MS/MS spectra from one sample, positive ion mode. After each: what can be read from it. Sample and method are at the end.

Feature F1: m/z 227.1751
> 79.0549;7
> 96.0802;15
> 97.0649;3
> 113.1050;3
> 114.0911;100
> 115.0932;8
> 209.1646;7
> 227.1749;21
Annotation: Composition C12H23N2O2+; not identified further. Retention time: 77 s.
Peaks: 227.1749: precursor; 209.1646: C12H21N2O+; 114.0911: C6H12NO+; 96.0802: C6H10N+; 79.0549: C6H7+

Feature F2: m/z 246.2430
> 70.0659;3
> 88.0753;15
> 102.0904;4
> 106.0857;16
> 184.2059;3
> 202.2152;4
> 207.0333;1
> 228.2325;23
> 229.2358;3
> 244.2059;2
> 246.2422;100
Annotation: Composition C14H32NO2+; not identified further. Likely class: Fatty Acyls. Retention time: 276 s.
Peaks: 246.2422: precursor; 228.2325: C14H30NO+; 184.2059: C12H26N+

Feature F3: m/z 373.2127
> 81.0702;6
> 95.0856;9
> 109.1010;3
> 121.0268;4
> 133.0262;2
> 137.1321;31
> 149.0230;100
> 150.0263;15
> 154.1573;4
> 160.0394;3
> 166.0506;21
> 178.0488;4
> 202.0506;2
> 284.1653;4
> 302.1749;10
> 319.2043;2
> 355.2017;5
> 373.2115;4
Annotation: Ion C21H29N2O4+, likely [M+H]+ of C21H28N2O4; structure open. Retention time: 271 s.
Peaks: 373.2115: precursor; 355.2017: C21H27N2O3+; 302.1749: C18H24NO3+; 178.0488: C9H8NO3+; 166.0506: C8H8NO3+; 149.0230: C8H5O3+; 137.1321: C10H17+; 95.0856: C7H11+; 81.0702: C6H9+

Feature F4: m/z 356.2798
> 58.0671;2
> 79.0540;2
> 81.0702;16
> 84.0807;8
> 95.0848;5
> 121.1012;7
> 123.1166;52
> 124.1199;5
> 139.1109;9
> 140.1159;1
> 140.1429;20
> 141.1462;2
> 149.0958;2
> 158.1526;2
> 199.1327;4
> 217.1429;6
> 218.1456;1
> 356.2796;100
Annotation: Ion C20H38NO4+, likely [M+H]+ of C20H37NO4; structure open. Likely class: Fatty Acyls. Retention time: 287 s.
Structure candidates for C20H37NO4 [M+H]+, most likely first: COC(=O)CCCCCCCCC(=O)OC1CC(C)(C)NC(C)(C)C1 (in silico) 20%; not listed 80%
Peaks: 356.2796: precursor; 217.1429: C11H21O4+; 199.1327: C11H19O3+; 140.1429: C9H18N+; 139.1109: C9H15O+; 123.1166: C9H15+; 121.1012: C9H13+; 95.0848: C7H11+; 84.0807: C5H10N+; 81.0702: C6H9+

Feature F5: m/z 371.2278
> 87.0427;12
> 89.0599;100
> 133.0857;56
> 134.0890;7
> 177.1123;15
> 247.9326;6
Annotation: [M+H]+ of C16H34O9: Octaethylene glycol, OCCOCCOCCOCCOCCOCCOCCOCCO. Retention time: 180 s.
Structure candidates for C16H34O9 [M+H]+, most likely first: Octaethylene glycol, OCCOCCOCCOCCOCCOCCOCCOCCO 92%; not listed 8%
Peaks: 177.1123: C8H17O4+; 133.0857: C6H13O3+; 89.0599: C4H9O2+

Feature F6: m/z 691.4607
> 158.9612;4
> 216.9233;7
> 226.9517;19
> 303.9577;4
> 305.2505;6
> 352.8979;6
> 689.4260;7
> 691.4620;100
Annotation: Not annotated. Retention time: 457 s.

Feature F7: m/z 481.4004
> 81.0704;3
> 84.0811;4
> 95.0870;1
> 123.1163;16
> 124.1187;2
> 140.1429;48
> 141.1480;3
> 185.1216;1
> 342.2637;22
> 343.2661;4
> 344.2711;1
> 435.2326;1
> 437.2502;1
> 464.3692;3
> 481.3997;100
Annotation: Formula C28H52N2O4, ion [M+H]+. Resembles Bis(2,2,6,6-tetramethyl-4-piperidyl)sebacate (C1(C)(C)CC(OC(=O)CCCCCCCCC(=O)OC2CC(C)(C)NC(C)(C)C2)CC(C)(C)N1) but not peak for peak; possibly an isomer. Retention time: 247 s.
Peaks: 481.3997: precursor; 342.2637: C19H36NO4+; 140.1429: C9H18N+; 123.1163: C9H15+; 84.0811: C5H10N+; 81.0704: C6H9+

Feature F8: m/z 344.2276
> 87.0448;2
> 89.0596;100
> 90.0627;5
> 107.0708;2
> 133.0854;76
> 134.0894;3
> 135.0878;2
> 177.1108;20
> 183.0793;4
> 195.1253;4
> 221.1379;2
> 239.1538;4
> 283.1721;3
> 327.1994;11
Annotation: [M+NH4]+ of C14H30O8: heptaethylene glycol, OCCOCCOCCOCCOCCOCCOCCO. Retention time: 168 s.
Structure candidates for C14H30O8 [M+NH4]+, most likely first: heptaethylene glycol, OCCOCCOCCOCCOCCOCCOCCO 96%; not listed 4%
Peaks: 133.0854: C6H13O3+; 89.0596: C4H9O2+

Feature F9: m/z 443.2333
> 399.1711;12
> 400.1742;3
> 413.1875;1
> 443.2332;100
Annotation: Composition C28H31N2O3+; not identified further. Likely class: Benzopyrans. Retention time: 341 s.
Peaks: 443.2332: precursor; 399.1711: C25H23N2O3+

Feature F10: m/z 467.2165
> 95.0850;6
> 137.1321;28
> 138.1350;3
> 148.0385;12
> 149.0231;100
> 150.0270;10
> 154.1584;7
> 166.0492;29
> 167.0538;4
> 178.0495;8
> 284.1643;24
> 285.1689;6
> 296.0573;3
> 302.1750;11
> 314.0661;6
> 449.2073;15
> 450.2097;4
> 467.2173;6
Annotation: Ion C26H31N2O6+, likely [M+H]+ of C26H30N2O6; structure open. Retention time: 289 s.
Peaks: 467.2173: precursor; 449.2073: C26H29N2O5+; 314.0661: C16H12NO6+; 302.1750: C18H24NO3+; 284.1643: C18H22NO2+; 178.0495: C9H8NO3+; 166.0492: C8H8NO3+; 154.1584: C10H20N+; 149.0231: C8H5O3+; 148.0385: C8H6NO2+; 137.1321: C10H17+; 95.0850: C7H11+

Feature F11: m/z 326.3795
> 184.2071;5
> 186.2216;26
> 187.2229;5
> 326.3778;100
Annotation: [M]+ of C22H48N: Didecyl-dimethylammonium, CCCCCCCCCC[N+](C)(C)CCCCCCCCCC, or an isomer much like it. Likely class: Organonitrogen compounds. Retention time: 433 s.
Structure candidates for C22H48N [M]+, most likely first: Didecyl-dimethylammonium, CCCCCCCCCC[N+](C)(C)CCCCCCCCCC 96%; not listed 4%
Peaks: 326.3778: precursor; 186.2216: C12H28N+

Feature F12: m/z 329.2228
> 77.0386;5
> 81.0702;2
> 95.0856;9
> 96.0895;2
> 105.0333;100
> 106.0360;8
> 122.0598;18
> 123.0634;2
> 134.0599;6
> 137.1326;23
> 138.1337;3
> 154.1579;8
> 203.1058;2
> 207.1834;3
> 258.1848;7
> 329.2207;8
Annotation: Ion C20H29N2O2+, likely [M+H]+ of C20H28N2O2; structure open. Likely class: Benzene and substituted derivatives. Retention time: 295 s.
Structure candidates for C20H28N2O2 [M+H]+, most likely first: C=CC(=O)NC1CC(C)(C)CC(C)(CNC(=O)c2ccccc2)C1 (in silico) 17%; not listed 83%
Peaks: 329.2207: precursor; 258.1848: C17H24NO+; 154.1579: C10H20N+; 137.1326: C10H17+; 134.0599: C8H8NO+; 122.0598: C7H8NO+; 105.0333: C7H5O+; 95.0856: C7H11+; 77.0386: C6H5+

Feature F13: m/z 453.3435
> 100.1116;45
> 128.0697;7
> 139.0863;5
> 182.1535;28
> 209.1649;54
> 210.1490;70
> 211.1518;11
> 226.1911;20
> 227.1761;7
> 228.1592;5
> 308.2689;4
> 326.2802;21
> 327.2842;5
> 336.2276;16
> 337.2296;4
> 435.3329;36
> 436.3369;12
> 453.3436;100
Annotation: Composition C24H45N4O4+; not identified further. Retention time: 214 s.
Peaks: 453.3436: precursor; 435.3329: C24H43N4O3+; 336.2276: C18H30N3O3+; 326.2802: C18H36N3O2+; 308.2689: C18H34N3O+; 228.1592: C12H22NO3+; 226.1911: C12H24N3O+; 210.1490: C12H20NO2+; 209.1649: C12H21N2O+; 182.1535: C11H20NO+; 139.0863: C7H11N2O+; 128.0697: C6H10NO2+; 100.1116: C6H14N+

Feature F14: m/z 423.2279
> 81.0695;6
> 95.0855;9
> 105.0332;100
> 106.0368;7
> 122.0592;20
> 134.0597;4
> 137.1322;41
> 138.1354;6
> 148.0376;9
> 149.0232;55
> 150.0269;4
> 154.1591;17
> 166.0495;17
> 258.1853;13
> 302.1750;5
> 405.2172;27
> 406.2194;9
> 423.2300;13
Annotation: Ion C25H31N2O4+, likely [M+H]+ of C25H30N2O4; structure open. Retention time: 312 s.
Peaks: 423.2300: precursor; 405.2172: C25H29N2O3+; 302.1750: C18H24NO3+; 258.1853: C17H24NO+; 166.0495: C8H8NO3+; 154.1591: C10H20N+; 149.0232: C8H5O3+; 137.1322: C10H17+; 134.0597: C8H8NO+; 122.0592: C7H8NO+; 105.0332: C7H5O+; 95.0855: C7H11+; 81.0695: C6H9+

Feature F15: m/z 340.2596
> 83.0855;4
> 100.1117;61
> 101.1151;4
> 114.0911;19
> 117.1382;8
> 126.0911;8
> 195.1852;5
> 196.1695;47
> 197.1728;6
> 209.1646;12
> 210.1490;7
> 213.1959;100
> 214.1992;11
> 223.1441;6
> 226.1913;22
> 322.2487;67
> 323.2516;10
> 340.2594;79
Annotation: Ion C18H34N3O3+, likely [M+H]+ of C18H33N3O3; structure open. Retention time: 187 s.
Structure candidates for C18H33N3O3 [M+H]+, most likely first: O=C1CCCCCNC(=O)CCCCC(=O)NCCCCCCN1 (in silico) 17%; O=C1CCCCCNC(=O)CCCCCNC(=O)CCCCCN1 12%; not listed 71%
Peaks: 340.2594: precursor; 322.2487: C18H32N3O2+; 226.1913: C12H24N3O+; 223.1441: C12H19N2O2+; 213.1959: C12H25N2O+; 210.1490: C12H20NO2+; 209.1646: C12H21N2O+; 196.1695: C12H22NO+; 195.1852: C12H23N2+; 126.0911: C7H12NO+; 117.1382: C6H17N2+; 114.0911: C6H12NO+; 100.1117: C6H14N+; 83.0855: C6H11+

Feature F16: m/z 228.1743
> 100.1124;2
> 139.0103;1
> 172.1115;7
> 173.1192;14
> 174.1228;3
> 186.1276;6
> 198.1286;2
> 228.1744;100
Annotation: Composition C16H22N+; not identified further. Retention time: 217 s.
Peaks: 228.1744: precursor; 186.1276: C13H16N+; 173.1192: C12H15N+•; 172.1115: C12H14N+; 100.1124: C6H14N+

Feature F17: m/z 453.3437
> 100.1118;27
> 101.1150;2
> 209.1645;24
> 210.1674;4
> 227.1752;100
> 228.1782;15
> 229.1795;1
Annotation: Composition C24H45N4O4+; not identified further. Retention time: 112 s.
Peaks: 227.1752: C12H23N2O2+; 209.1645: C12H21N2O+; 100.1118: C6H14N+

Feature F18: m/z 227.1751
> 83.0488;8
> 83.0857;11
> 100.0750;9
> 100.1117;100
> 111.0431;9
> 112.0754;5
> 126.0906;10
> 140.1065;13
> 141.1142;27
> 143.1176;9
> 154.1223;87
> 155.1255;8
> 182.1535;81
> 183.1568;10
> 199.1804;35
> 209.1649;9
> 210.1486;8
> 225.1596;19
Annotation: Composition C12H23N2O2+; not identified further. Retention time: 213 s.
Peaks: 210.1486: C12H20NO2+; 209.1649: C12H21N2O+; 199.1804: C11H23N2O+; 182.1535: C11H20NO+; 154.1223: C9H16NO+; 143.1176: C7H15N2O+; 140.1065: C8H14NO+; 126.0906: C7H12NO+; 112.0754: C6H10NO+; 111.0431: C6H7O2+; 100.1117: C6H14N+; 100.0750: C5H10NO+; 83.0857: C6H11+; 83.0488: C5H7O+

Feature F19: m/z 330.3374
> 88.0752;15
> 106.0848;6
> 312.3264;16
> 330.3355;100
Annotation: Composition C20H44NO2+; not identified further. Retention time: 389 s.
Peaks: 330.3355: precursor; 312.3264: C20H42NO+

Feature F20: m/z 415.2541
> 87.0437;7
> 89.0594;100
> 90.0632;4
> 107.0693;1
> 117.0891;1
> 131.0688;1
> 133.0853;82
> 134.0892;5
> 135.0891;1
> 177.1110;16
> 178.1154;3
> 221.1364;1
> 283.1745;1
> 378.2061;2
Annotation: Level 3: C18H38O10 | [M+H]+ | Nonaethylene glycol or isomer | OCCOCCOCCOCCOCCOCCOCCOCCOCCO. Retention time: 187 s.
Peaks: 283.1745: C12H27O7+; 177.1110: C8H17O4+; 133.0853: C6H13O3+; 107.0693: C4H11O3+; 89.0594: C4H9O2+; 87.0437: C4H7O2+

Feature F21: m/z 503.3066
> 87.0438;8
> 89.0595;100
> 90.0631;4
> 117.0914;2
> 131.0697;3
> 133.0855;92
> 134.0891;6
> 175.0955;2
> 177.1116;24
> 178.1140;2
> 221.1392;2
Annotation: [M+H]+, C22H46O12, OCCOCCOCCOCCOCCOCCOCCOCCOCCOCCOCCO, undecaethylene glycol [level 2]. Retention time: 200 s.
Peaks: 177.1116: C8H17O4+; 175.0955: C8H15O4+; 133.0855: C6H13O3+; 131.0697: C6H11O3+; 117.0914: C6H13O2+; 89.0595: C4H9O2+; 87.0438: C4H7O2+

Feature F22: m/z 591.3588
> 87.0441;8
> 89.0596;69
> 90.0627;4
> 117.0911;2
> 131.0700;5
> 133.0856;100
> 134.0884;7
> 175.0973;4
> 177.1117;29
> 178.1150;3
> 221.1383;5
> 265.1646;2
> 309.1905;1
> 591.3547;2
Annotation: C26H54O14, seen as [M+H]+. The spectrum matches HO-PEG13-OH, OCCOCCOCCOCCOCCOCCOCCOCCOCCOCCOCCOCCOCCO (MSI level 2). Retention time: 210 s.
Peaks: 591.3547: precursor; 265.1646: C12H25O6+; 221.1383: C10H21O5+; 177.1117: C8H17O4+; 133.0856: C6H13O3+; 131.0700: C6H11O3+; 117.0911: C6H13O2+; 89.0596: C4H9O2+; 87.0441: C4H7O2+

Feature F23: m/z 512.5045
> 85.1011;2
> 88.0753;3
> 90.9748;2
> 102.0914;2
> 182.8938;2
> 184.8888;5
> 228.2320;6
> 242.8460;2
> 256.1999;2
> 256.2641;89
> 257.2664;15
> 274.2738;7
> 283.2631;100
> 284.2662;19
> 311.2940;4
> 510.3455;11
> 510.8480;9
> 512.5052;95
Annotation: Composition C32H66NO3+; not identified further. Retention time: 543 s.
Peaks: 512.5052: precursor; 311.2940: C20H39O2+; 283.2631: C18H35O2+; 274.2738: C16H36NO2+; 256.2641: C16H34NO+; 228.2320: C14H30NO+

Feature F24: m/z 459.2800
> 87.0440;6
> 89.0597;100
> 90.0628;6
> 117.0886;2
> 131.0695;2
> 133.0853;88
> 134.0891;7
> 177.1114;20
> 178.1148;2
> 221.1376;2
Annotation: [M+H]+ of C20H42O11. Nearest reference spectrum decaethylene glycol, OCCOCCOCCOCCOCCOCCOCCOCCOCCOCCO; the fit is partial, so an isomer is as likely. Retention time: 193 s.
Peaks: 221.1376: C10H21O5+; 177.1114: C8H17O4+; 133.0853: C6H13O3+; 131.0695: C6H11O3+; 89.0597: C4H9O2+; 87.0440: C4H7O2+

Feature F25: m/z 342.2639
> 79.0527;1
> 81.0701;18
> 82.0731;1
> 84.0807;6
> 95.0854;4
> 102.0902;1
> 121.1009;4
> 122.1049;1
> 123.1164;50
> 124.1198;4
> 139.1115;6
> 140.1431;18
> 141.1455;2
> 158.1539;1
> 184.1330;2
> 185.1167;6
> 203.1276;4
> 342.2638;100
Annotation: Composition C19H36NO4+; not identified further. Retention time: 251 s.
Peaks: 342.2638: precursor; 203.1276: C10H19O4+; 185.1167: C10H17O3+; 140.1431: C9H18N+; 139.1115: C9H15O+; 123.1164: C9H15+; 121.1009: C9H13+; 95.0854: C7H11+; 84.0807: C5H10N+; 81.0701: C6H9+

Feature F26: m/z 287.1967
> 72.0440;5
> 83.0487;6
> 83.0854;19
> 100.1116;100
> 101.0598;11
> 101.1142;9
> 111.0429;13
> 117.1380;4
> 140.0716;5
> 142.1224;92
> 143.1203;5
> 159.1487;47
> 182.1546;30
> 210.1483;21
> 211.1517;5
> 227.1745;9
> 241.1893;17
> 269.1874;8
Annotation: Ion C14H27N2O4+, likely [M+H]+ of C14H26N2O4; structure open. Likely class: Fatty Acyls. Retention time: 184 s.
Structure candidates for C14H26N2O4 [M+H]+, most likely first: CC(=O)NCCCCCCNC(=O)CCCCC(=O)O (in silico) 23%; not listed 77%
Peaks: 227.1745: C12H23N2O2+; 210.1483: C12H20NO2+; 182.1546: C11H20NO+; 159.1487: C8H19N2O+; 142.1224: C8H16NO+; 117.1380: C6H17N2+; 111.0429: C6H7O2+; 101.0598: C5H9O2+; 100.1116: C6H14N+; 83.0854: C6H11+; 83.0487: C5H7O+; 72.0440: C3H6NO+

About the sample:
Source given for the study: Marine Sediment
Acquired on: impact
This injection: material: marine reef sediment; method: C18 RP-UHPLC, positive mode, Bruker maXis Impact; extract: 50% methanol
Study: SEED Sediment Samples Dec 2018
